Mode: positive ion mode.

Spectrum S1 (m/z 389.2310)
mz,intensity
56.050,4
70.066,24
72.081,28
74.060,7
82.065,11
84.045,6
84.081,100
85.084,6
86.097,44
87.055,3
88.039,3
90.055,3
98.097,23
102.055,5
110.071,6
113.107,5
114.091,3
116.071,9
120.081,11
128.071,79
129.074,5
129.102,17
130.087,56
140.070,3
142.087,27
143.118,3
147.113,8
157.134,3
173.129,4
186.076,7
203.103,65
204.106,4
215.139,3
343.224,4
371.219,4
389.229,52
Ion C18H33N2O7+, likely [M+H]+ of C18H32N2O7; structure open. (p = 0.94). tR 1.7 min.
Peak assignments: m/z 56.050 C3H6N+; m/z 70.066 C4H8N+; m/z 72.081 C4H10N+; m/z 74.060 C3H8NO+; m/z 82.065 C5H8N+; m/z 84.045 C4H6NO+; m/z 84.081 C5H10N+; m/z 86.097 C5H12N+; m/z 98.097 C6H12N+; m/z 102.055 C4H8NO2+; m/z 113.107 C6H13N2+; m/z 116.071 C5H10NO2+; m/z 120.081 C8H10N+; m/z 128.071 C6H10NO2+; m/z 129.102 C6H13N2O+; m/z 130.087 C6H12NO2+; m/z 142.087 C7H12NO2+; m/z 147.113 C6H15N2O2+; m/z 186.076 C8H12NO4+; m/z 203.103 C8H15N2O4+; m/z 371.219 C18H31N2O6+ (loss of H2O); m/z 389.229 C18H33N2O7+ precursor

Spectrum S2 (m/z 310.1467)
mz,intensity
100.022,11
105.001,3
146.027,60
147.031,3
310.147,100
Formula C16H23NO3S ([M+H]+), rings plus double bonds: 6. No structure assigned. tR 1.8 min.
Peak assignments: m/z 100.022 C4H6NS+; m/z 105.001 C3H5O2S+; m/z 146.027 C5H8NO2S+; m/z 310.147 C16H24NO3S+ precursor

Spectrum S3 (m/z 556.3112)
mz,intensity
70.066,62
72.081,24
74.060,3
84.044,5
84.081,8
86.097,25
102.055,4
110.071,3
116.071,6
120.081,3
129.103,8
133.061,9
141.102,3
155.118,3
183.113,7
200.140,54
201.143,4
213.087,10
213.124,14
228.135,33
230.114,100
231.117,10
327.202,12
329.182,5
Ion C24H42N7O8+, likely [M+H]+ of C24H41N7O8; structure open. (p = 0.96). tR 1.9 min.
Ranked candidates for C24H41N7O8 [M+H]+: CCC(C)C(NC(=O)C(N)CC(N)=O)C(=O)NC(C(=O)N1CCCC1C(=O)NC(CC(N)=O)C(=O)O)C(C)C (in silico), p=0.12; CC(C)CC(NC(=O)C(N)CC(N)=O)C(=O)NC(C(=O)N1CCCC1C(=O)NC(CC(N)=O)C(=O)O)C(C)C (in silico), p=0.03; not listed, p=0.85
Peak assignments: m/z 70.066 C4H8N+; m/z 72.081 C4H10N+; m/z 84.044 C4H6NO+; m/z 84.081 C5H10N+; m/z 86.097 C5H12N+; m/z 102.055 C4H8NO2+; m/z 116.071 C5H10NO2+; m/z 129.103 C6H13N2O+; m/z 133.061 C4H9N2O3+; m/z 183.113 C9H15N2O2+; m/z 200.140 C9H18N3O2+; m/z 213.124 C10H17N2O3+; m/z 228.135 C10H18N3O3+; m/z 329.182 C14H25N4O5+

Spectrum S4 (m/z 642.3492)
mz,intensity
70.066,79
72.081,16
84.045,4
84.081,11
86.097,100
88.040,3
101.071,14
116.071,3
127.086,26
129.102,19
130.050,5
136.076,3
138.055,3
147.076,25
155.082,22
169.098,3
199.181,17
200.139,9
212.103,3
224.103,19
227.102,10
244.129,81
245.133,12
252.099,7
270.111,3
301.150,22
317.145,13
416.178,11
Ion C28H48N7O10+, likely [M+H]+ of C28H47N7O10; structure open. Class: Polypeptides. (p = 0.99). tR 1.9 min.
Peak assignments: m/z 70.066 C4H8N+; m/z 72.081 C4H10N+; m/z 84.081 C5H10N+; m/z 86.097 C5H12N+; m/z 101.071 C4H9N2O+; m/z 127.086 C6H11N2O+; m/z 129.102 C6H13N2O+; m/z 130.050 C5H8NO3+; m/z 147.076 C5H11N2O3+; m/z 155.082 C7H11N2O2+; m/z 199.181 C11H23N2O+; m/z 200.139 C9H18N3O2+; m/z 224.103 C10H14N3O3+; m/z 227.102 C10H15N2O4+; m/z 416.178 C16H26N5O8+

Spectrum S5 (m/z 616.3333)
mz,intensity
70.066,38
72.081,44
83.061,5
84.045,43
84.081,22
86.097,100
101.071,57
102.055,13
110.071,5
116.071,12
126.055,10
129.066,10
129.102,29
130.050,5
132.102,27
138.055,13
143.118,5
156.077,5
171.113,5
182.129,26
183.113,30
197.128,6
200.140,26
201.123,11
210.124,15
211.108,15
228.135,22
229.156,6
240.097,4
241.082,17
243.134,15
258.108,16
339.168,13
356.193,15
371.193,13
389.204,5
Ion C26H46N7O10+, likely [M+H]+ of C26H45N7O10; structure open. Class: Carboxylic acids and derivatives. (p = 0.97). tR 1.9 min.
Peak assignments: m/z 70.066 C4H8N+; m/z 72.081 C4H10N+; m/z 83.061 C4H7N2+; m/z 84.045 C4H6NO+; m/z 84.081 C5H10N+; m/z 86.097 C5H12N+; m/z 101.071 C4H9N2O+; m/z 102.055 C4H8NO2+; m/z 110.071 C5H8N3+; m/z 116.071 C5H10NO2+; m/z 126.055 C6H8NO2+; m/z 129.066 C5H9N2O2+; m/z 129.102 C6H13N2O+; m/z 130.050 C5H8NO3+; m/z 132.102 C6H14NO2+; m/z 138.055 C7H8NO2+; m/z 143.118 C7H15N2O+; m/z 156.077 C6H10N3O2+; m/z 171.113 C8H15N2O2+; m/z 182.129 C9H16N3O+; m/z 183.113 C9H15N2O2+; m/z 197.128 C10H17N2O2+; m/z 200.140 C9H18N3O2+; m/z 201.123 C9H17N2O3+; m/z 210.124 C10H16N3O2+; m/z 211.108 C10H15N2O3+; m/z 228.135 C10H18N3O3+; m/z 229.156 C11H21N2O3+; m/z 240.097 C10H14N3O4+; m/z 389.204 C16H29N4O7+

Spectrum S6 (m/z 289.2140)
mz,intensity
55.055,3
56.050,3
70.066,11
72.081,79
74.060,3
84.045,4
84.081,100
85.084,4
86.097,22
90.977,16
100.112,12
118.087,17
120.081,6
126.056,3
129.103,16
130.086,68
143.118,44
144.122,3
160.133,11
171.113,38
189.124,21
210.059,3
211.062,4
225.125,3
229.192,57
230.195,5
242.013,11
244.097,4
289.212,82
Ion C14H29N2O4+, likely [M+H]+ of C14H28N2O4; structure open. (p = 0.96). tR 1.3 min.
Peak assignments: m/z 70.066 C4H8N+; m/z 72.081 C4H10N+; m/z 84.081 C5H10N+; m/z 86.097 C5H12N+; m/z 100.112 C6H14N+; m/z 118.087 C5H12NO2+; m/z 120.081 C8H10N+; m/z 129.103 C6H13N2O+; m/z 130.086 C6H12NO2+; m/z 143.118 C7H15N2O+; m/z 160.133 C8H18NO2+; m/z 171.113 C8H15N2O2+; m/z 189.124 C8H17N2O3+; m/z 229.192 C12H25N2O2+ (loss of C2H4O2); m/z 289.212 C14H29N2O4+ precursor

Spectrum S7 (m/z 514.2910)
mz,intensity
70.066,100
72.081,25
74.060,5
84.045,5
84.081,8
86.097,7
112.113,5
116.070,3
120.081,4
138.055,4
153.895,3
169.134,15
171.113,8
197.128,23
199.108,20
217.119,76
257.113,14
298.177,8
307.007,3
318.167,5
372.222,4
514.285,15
Ion C23H40N5O8+, likely [M+H]+ of C23H39N5O8; structure open. (p = 0.99). tR 1.5 min.
Ranked candidates for C23H39N5O8 [M+H]+: CC(C)C(N)C(=O)N1CCCC1C(=O)NC(C(=O)N1CCCC1C(=O)NC(C(=O)O)C(C)O)C(C)O (in silico), p=0.19; not listed, p=0.81
Peak assignments: m/z 70.066 C4H8N+; m/z 72.081 C4H10N+; m/z 74.060 C3H8NO+; m/z 84.045 C4H6NO+; m/z 84.081 C5H10N+; m/z 86.097 C5H12N+; m/z 112.113 C7H14N+; m/z 120.081 C8H10N+; m/z 138.055 C7H8NO2+; m/z 169.134 C9H17N2O+; m/z 171.113 C8H15N2O2+; m/z 197.128 C10H17N2O2+; m/z 199.108 C9H15N2O3+; m/z 217.119 C9H17N2O4+; m/z 257.113 C11H17N2O5+; m/z 298.177 C14H24N3O4+; m/z 318.167 C13H24N3O6+; m/z 514.285 C23H40N5O8+ precursor

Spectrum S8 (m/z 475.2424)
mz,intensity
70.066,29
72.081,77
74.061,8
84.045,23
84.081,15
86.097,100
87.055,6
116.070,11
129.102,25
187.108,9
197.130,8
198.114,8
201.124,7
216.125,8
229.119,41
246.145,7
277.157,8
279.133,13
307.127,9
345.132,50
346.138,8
Ion C20H35N4O9+, likely [M+H]+ of C20H34N4O9; structure open. (p = 0.93). tR 1.3 min.
Peak assignments: m/z 70.066 C4H8N+; m/z 72.081 C4H10N+; m/z 74.061 C3H8NO+; m/z 84.045 C4H6NO+; m/z 84.081 C5H10N+; m/z 86.097 C5H12N+; m/z 87.055 C3H7N2O+; m/z 116.070 C5H10NO2+; m/z 129.102 C6H13N2O+; m/z 187.108 C8H15N2O3+; m/z 197.130 C10H17N2O2+; m/z 201.124 C9H17N2O3+; m/z 216.125 C10H18NO4+; m/z 229.119 C10H17N2O4+; m/z 246.145 C10H20N3O4+; m/z 277.157 C15H21N2O3+; m/z 279.133 C14H19N2O4+

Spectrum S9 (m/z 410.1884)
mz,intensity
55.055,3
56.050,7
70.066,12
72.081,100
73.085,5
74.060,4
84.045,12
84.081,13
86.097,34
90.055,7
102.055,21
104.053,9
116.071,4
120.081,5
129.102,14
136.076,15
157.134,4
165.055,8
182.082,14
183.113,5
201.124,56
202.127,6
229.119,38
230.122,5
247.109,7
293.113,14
Ion C19H28N3O7+, likely [M+H]+ of C19H27N3O7; structure open. (p = 0.96). tR 1.5 min.
Ranked candidates for C19H27N3O7 [M+H]+: Val-Glu-Tyr, CC(C)C(N)C(=O)NC(CCC(=O)O)C(=O)NC(Cc1ccc(O)cc1)C(=O)O, p=0.44; Glu-Val-Tyr, CC(C)C(NC(=O)C(N)CCC(=O)O)C(=O)NC(Cc1ccc(O)cc1)C(=O)O, p=0.05; not listed, p=0.51
Peak assignments: m/z 56.050 C3H6N+; m/z 70.066 C4H8N+; m/z 72.081 C4H10N+; m/z 84.045 C4H6NO+; m/z 84.081 C5H10N+; m/z 86.097 C5H12N+; m/z 90.055 C3H8NO2+; m/z 102.055 C4H8NO2+; m/z 116.071 C5H10NO2+; m/z 120.081 C8H10N+; m/z 129.102 C6H13N2O+; m/z 136.076 C8H10NO+; m/z 165.055 C9H9O3+; m/z 182.082 C9H12NO3+; m/z 183.113 C9H15N2O2+; m/z 201.124 C9H17N2O3+; m/z 229.119 C10H17N2O4+; m/z 247.109 C13H15N2O3+; m/z 293.113 C14H17N2O5+

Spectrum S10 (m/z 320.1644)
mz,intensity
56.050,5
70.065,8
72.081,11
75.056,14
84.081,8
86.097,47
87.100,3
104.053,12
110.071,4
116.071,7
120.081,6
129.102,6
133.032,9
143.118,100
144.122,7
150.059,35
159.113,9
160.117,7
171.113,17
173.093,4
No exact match. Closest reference: Leu-met, CSCCC(NC(=O)C(N)CC(C)C)C(=O)O ([M+H]+ 263.1424), shifted by +57.0215 (+C2H3NO). So [M+H]+ of C13H25N3O4S. The formula is firmer than the structure. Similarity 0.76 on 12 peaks. tR 1.8 min.
Peak assignments: m/z 56.050 C3H6N+; m/z 70.065 C4H8N+; m/z 72.081 C4H10N+; m/z 84.081 C5H10N+; m/z 86.097 C5H12N+; m/z 104.053 C4H10NS+; m/z 110.071 C5H8N3+; m/z 116.071 C5H10NO2+; m/z 120.081 C8H10N+; m/z 129.102 C6H13N2O+; m/z 133.032 C5H9O2S+; m/z 143.118 C7H15N2O+; m/z 150.059 C5H12NO2S+; m/z 173.093 C7H13N2O3+

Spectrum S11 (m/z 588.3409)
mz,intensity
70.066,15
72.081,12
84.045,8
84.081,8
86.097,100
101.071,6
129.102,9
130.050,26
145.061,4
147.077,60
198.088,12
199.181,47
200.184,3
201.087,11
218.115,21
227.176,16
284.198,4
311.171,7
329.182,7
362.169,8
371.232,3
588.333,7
Ion C25H46N7O9+, likely [M+H]+ of C25H45N7O9; structure open. Class: Polypeptides. (p = 0.91). tR 1.6 min.
Peak assignments: m/z 70.066 C4H8N+; m/z 72.081 C4H10N+; m/z 84.045 C4H6NO+; m/z 84.081 C5H10N+; m/z 86.097 C5H12N+; m/z 101.071 C4H9N2O+; m/z 129.102 C6H13N2O+; m/z 130.050 C5H8NO3+; m/z 147.077 C5H11N2O3+; m/z 198.088 C8H12N3O3+; m/z 199.181 C11H23N2O+; m/z 227.176 C12H23N2O2+; m/z 362.169 C13H24N5O7+; m/z 588.333 C25H46N7O9+ precursor

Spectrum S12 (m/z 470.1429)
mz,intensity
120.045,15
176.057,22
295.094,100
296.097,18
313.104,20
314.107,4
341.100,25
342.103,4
Ion C20H20N7O7+, likely [M+H]+ of C20H19N7O7; structure open. (p = 0.99). tR 1.6 min.
Ranked candidates for C20H19N7O7 [M+H]+: N=c1nc(O)c2nc(CN(C=O)c3ccc(C(=O)NC(CCC(=O)O)C(=O)O)cc3)cnc2[nH]1, p=0.45; not listed, p=0.55
Peak assignments: m/z 120.045 C7H6NO+; m/z 176.057 C7H6N5O+; m/z 341.100 C15H13N6O4+

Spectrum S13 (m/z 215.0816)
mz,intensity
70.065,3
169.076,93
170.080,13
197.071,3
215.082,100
Ion C12H11N2O2+, likely [M+H]+ of C12H10N2O2; structure open. (p = 0.86). tR 1.8 min.
Ranked candidates for C12H10N2O2 [M+H]+: 4,9-dihydro-3H-pyrido[3,4-b]indole-3-carboxylic acid, O=C(O)C1Cc2c([nH]c3ccccc23)C=N1, p=0.48; not listed, p=0.52
Peak assignments: m/z 169.076 C11H9N2+ (loss of CH2O2); m/z 215.082 C12H11N2O2+ precursor

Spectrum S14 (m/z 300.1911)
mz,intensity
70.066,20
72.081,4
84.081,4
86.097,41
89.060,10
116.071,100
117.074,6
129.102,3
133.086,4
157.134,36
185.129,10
Ion C14H26N3O4+, likely [M+H]+ of C14H25N3O4; structure open. Class: Carboxylic acids and derivatives. (p = 0.99). tR 1.7 min.
Ranked candidates for C14H25N3O4 [M+H]+: Ala-Ile-Pro, CCC(C)C(NC(=O)C(C)N)C(=O)N1CCCC1C(=O)O, p=0.50; Ala-Leu-Pro, CC(C)CC(NC(=O)C(C)N)C(=O)N1CCCC1C(=O)O, p=0.04; Leu-Ala-Pro, CC(C)CC(N)C(=O)NC(C)C(=O)N1CCCC1C(=O)O, p=0.03; not listed, p=0.43
Peak assignments: m/z 70.066 C4H8N+; m/z 72.081 C4H10N+; m/z 84.081 C5H10N+; m/z 86.097 C5H12N+; m/z 116.071 C5H10NO2+; m/z 157.134 C8H17N2O+; m/z 185.129 C9H17N2O2+

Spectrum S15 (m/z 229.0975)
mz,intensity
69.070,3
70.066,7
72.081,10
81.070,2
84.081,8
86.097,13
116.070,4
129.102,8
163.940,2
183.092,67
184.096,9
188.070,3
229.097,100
Tentative composition C13H13N2O2+. (p = 0.76). tR 1.9 min.
Ranked candidates for C13H12N2O2 [M+H]+: CC1=NC(C(=O)O)Cc2c1[nH]c1ccccc21, p=0.32; not listed, p=0.68
Peak assignments: m/z 70.066 C4H8N+; m/z 183.092 C12H11N2+ (loss of CH2O2); m/z 188.070 C11H10NO2+ (loss of C2H3N); m/z 229.097 C13H13N2O2+ precursor

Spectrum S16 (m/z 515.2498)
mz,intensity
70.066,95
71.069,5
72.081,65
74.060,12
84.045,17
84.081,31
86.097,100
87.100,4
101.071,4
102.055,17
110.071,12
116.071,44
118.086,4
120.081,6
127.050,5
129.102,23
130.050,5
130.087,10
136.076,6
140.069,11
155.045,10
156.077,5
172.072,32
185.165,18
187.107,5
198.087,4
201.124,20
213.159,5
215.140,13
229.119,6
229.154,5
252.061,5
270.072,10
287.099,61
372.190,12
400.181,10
Ion C21H35N6O9+, likely [M+H]+ of C21H34N6O9; structure open. (p = 0.94). tR 1.8 min.
Peak assignments: m/z 70.066 C4H8N+; m/z 72.081 C4H10N+; m/z 74.060 C3H8NO+; m/z 84.045 C4H6NO+; m/z 84.081 C5H10N+; m/z 86.097 C5H12N+; m/z 102.055 C4H8NO2+; m/z 110.071 C5H8N3+; m/z 116.071 C5H10NO2+; m/z 120.081 C8H10N+; m/z 127.050 C5H7N2O2+; m/z 129.102 C6H13N2O+; m/z 130.050 C5H8NO3+; m/z 130.087 C6H12NO2+; m/z 136.076 C8H10NO+; m/z 140.069 C5H8N4O+•; m/z 155.045 C6H7N2O3+; m/z 156.077 C6H10N3O2+; m/z 172.072 C6H10N3O3+; m/z 185.165 C10H21N2O+; m/z 187.107 C8H15N2O3+; m/z 198.087 C8H12N3O3+; m/z 201.124 C9H17N2O3+; m/z 213.159 C11H21N2O2+; m/z 215.140 C10H19N2O3+; m/z 229.154 C11H21N2O3+; m/z 252.061 C10H10N3O5+; m/z 270.072 C10H12N3O6+; m/z 287.099 C10H15N4O6+; m/z 400.181 C16H26N5O7+

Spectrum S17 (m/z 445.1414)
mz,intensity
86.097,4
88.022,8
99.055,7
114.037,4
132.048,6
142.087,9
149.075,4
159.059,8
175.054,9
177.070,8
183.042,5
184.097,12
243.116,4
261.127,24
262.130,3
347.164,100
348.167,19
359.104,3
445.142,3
Ion C15H30N2O9PS+, likely [M+H]+ of C15H29N2O9PS; structure open. (p = 0.96). tR 1.5 min.
Ranked candidates for C15H29N2O9PS [M+H]+: CC(O)CC(=O)SCCNC(=O)CCNC(=O)C(O)C(C)(C)COP(=O)(O)O (in silico), p=0.17; not listed, p=0.83
Peak assignments: m/z 88.022 C3H6NS+; m/z 99.055 C4H7N2O+; m/z 132.048 C5H10NOS+; m/z 142.087 C7H12NO2+; m/z 149.075 C5H13N2OS+; m/z 159.059 C6H11N2OS+; m/z 183.042 C5H12O5P+; m/z 184.097 C9H14NO3+; m/z 347.164 C15H27N2O5S+ (loss of H3PO4); m/z 445.142 C15H30N2O9PS+ precursor

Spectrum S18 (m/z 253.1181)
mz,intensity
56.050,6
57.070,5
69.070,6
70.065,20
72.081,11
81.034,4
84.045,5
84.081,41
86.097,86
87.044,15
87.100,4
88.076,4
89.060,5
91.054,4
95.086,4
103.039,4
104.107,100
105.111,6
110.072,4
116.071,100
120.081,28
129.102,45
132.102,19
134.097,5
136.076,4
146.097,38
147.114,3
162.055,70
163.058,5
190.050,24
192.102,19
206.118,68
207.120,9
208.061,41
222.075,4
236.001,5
The ion is C12H17N2O4+. (p = 0.97). tR 1.7 min.
Peak assignments: m/z 56.050 C3H6N+; m/z 57.070 C4H9+; m/z 69.070 C5H9+; m/z 70.065 C4H8N+; m/z 72.081 C4H10N+; m/z 81.034 C5H5O+; m/z 84.045 C4H6NO+; m/z 84.081 C5H10N+; m/z 86.097 C5H12N+; m/z 87.044 C4H7O2+; m/z 89.060 C4H9O2+; m/z 91.054 C7H7+; m/z 95.086 C7H11+; m/z 116.071 C5H10NO2+; m/z 120.081 C8H10N+; m/z 129.102 C6H13N2O+; m/z 132.102 C6H14NO2+; m/z 134.097 C9H12N+; m/z 146.097 C10H12N+; m/z 162.055 C9H8NO2+ (loss of C3H9NO2); m/z 190.050 C10H8NO3+ (loss of C2H9NO); m/z 192.102 C11H14NO2+ (loss of CH3NO2); m/z 208.061 C10H10NO4+ (loss of C2H7N)

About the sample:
Organism or sample type: Mus musculus
Acquired on: Q Exactive
Sample metadata: strain: C57BL/6N; material: feces; method: C18 UHPLC, Q Exactive, positive mode
Study: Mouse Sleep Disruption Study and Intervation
